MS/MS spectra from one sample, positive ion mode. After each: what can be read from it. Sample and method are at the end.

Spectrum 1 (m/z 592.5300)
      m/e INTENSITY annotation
  67.0546        38   C5H7+
  69.0702        48   C5H9+
  81.0701        83   C6H9+
  83.0857        58  C6H11+
  95.0856       100  C7H11+
  97.1014        46  C7H13+
 109.1015        65  C8H13+
 121.1015        52  C9H13+
 123.1170        30  C9H15+
 135.1172        62 C10H15+
 149.1327        38 C11H17+
 247.2421        88 C18H31+
 265.2528        98 C18H33O+
 297.2788        85 C19H37O2+
Interpretation: Ion formula probably C37H70NO4+. (p = 0.65). Elutes at 7.4 min.

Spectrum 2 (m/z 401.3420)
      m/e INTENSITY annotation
  69.0702         9   C5H9+
  81.0701        10   C6H9+
  83.0857         6  C6H11+
  95.0856        12  C7H11+
  97.0649        71  C6H9O+
 109.0650        67  C7H9O+
 109.1014         8  C8H13+
 121.0651       100  C8H9O+
 121.1016         8  C9H13+
 123.0807         8 C8H11O+
 135.1171         6 C10H15+
 138.0919        24
 383.3309         9 C27H43O+ loss of H2O
 401.3424        24 precursor
Interpretation: The ion is C27H45O2+. Likely class: Steroids and steroid derivatives. (p = 1.00). Elutes at 6.8 min.

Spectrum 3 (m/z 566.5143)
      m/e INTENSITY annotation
  69.0702        24   C5H9+
  81.0701        33   C6H9+
  93.0700        18   C7H9+
  95.0856        31  C7H11+
  97.1013        29  C7H13+
 109.1015        27  C8H13+
 119.0858        24  C9H11+
 121.1013        19  C9H13+
 133.1015        22 C10H13+
 135.1172        19 C10H15+
 145.1016        32 C11H13+
 245.2265        19 C18H29+
 263.2371        25 C18H31O+
 264.2687       100 C18H34N+
Interpretation: Ion formula probably C35H68NO4+. (p = 0.50). Elutes at 7.4 min.

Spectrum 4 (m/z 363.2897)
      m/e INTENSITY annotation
  57.0704        18   C4H9+
  69.0702        10   C5H9+
  83.0856         9  C6H11+
  90.9768        16
  95.0857         8  C7H11+
  97.0650        11  C6H9O+
 109.0651         9  C7H9O+
 109.1014        10  C8H13+
 123.0807        29 C8H11O+
 151.0968        14
 179.1433        66 C12H19O+ loss of C11H20O2
 180.1464         9
 307.2268        10 C19H31O3+ loss of C4H8
 363.2894       100 precursor
Interpretation: The ion is C23H39O3+. (p = 0.95). Elutes at 7.4 min.

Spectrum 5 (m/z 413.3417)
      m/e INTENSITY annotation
  69.0702        27   C5H9+
  81.0701        36   C6H9+
  95.0856        27  C7H11+
 107.0857        11  C8H11+
 109.1015        36  C8H13+
 111.0807        31 C7H11O+
 119.0858       100  C9H11+
 121.1014        11  C9H13+
 135.1171        14 C10H15+
 147.1169        24 C11H15+
 173.1332        10 C13H17+
 377.3205        11 C28H41+ loss of 2 H2O
 395.3311        42 C28H43O+ loss of H2O
 396.3352        17
Interpretation: The ion is C28H45O2+. (p = 1.00). Elutes at 7.0 min.

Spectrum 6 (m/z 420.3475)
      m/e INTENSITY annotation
  57.0703         5   C4H9+
  67.0546         8   C5H7+
  71.0859         6  C5H11+
  81.0701         6   C6H9+
  86.0966       100 C5H12N+
  87.0998         6
  93.0699         5   C7H9+
  95.0855         7  C7H11+
 107.0857         5  C8H11+
 109.1015         7  C8H13+
 113.0001         6
 121.1016         5  C9H13+
 132.1023        63 C6H14NO2+
 149.0237        13 C8H5O3+
Interpretation: C26H46NO3+; most likely C26H45NO3 as [M+H]+. No structure assigned. Likely class: Carboxylic acids and derivatives. (p = 0.94). Elutes at 6.8 min.

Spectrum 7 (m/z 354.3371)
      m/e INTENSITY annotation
  55.0548        15   C4H7+
  57.0704        19   C4H9+
  67.0547        18   C5H7+
  69.0703        31   C5H9+
  71.0859        18  C5H11+
  72.0811       100 C4H10N+
  81.0701        36   C6H9+
  83.0858        38  C6H11+
  90.0551        17 C3H8NO2+
  95.0856        37  C7H11+
  97.1012        32  C7H13+
 109.1015        28  C8H13+
 111.1171        16  C8H15+
 118.0865        64 C5H12NO2+
Interpretation: Ion formula probably C22H44NO2+. (p = 0.89). Elutes at 6.7 min.

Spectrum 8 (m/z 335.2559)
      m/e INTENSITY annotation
  81.0702        10   C6H9+
  85.0648         6  C5H9O+
  89.0598        11
  97.0648        12  C6H9O+
 109.1016         7  C8H13+
 123.0808        13 C8H11O+
 151.0969         6
 169.0861         7
 200.8636         7
 335.2560       100 precursor
Interpretation: C19H36NaO3+; most likely C19H36O3 as [M+Na]+. No structure assigned. Likely class: Fatty Acyls. This ion alone may not settle the call. (p = 0.92). Elutes at 6.9 min.

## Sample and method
Organism or sample type: Homo sapiens
MS platform: Q Exactive
Preparation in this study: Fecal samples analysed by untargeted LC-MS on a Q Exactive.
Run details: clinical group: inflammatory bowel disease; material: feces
Project: IBD Stool Samples Metabolomics
